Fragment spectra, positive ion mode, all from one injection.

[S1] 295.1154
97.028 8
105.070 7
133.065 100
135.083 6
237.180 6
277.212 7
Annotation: Fragments: 133.065 C9H9O+, 97.028 C5H5O2+. Composition C15H19O6+; not identified further. Retention time: 0.7 min.

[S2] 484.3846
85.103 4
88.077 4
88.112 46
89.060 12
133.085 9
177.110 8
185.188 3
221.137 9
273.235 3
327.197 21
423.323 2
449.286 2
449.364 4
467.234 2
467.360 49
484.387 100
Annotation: Composition C24H54NO8+; not identified further. Retention time: 1.2 min.

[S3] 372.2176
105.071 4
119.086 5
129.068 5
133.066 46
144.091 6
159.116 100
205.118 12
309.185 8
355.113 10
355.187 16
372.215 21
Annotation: Fragment formulas: 355.187 C22H27O4+, 159.116 C12H15+, 133.066 C9H9O+. Likely formula C22H26O4 ([M+NH4]+, ion C22H30NO4+). Retention time: 1.6 min.

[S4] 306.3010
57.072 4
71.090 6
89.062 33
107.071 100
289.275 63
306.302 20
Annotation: Peaks explained: 289.275 C17H37O3+, 107.071 C4H11O3+. Likely formula C17H36O3 ([M+NH4]+, ion C17H40NO3+). Retention time: 2.4 min.
Chance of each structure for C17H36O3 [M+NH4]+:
  2-(2-tridecoxyethoxy)ethanol, CCCCCCCCCCCCCOCCOCCO: 0.44
  2-[2-(11-methyldodecoxy)ethoxy]ethanol, CC(C)CCCCCCCCCCOCCOCCO: 0.03
  not listed: 0.53

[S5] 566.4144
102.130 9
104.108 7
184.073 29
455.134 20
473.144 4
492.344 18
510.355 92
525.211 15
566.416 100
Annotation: Assigned ions: 510.355 C25H53NO7P+, 184.073 C5H15NO4P+. Fragments are those of a lysophosphatidylcholine. Mass fits LPC 21:0, C29H60NO7P, as [M+H]+. Retention time: 2.5 min.

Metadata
Organism or sample type: Homo sapiens
Clinical group: retinal detachment
Material: vitreous body
Method: positive mode
Dataset: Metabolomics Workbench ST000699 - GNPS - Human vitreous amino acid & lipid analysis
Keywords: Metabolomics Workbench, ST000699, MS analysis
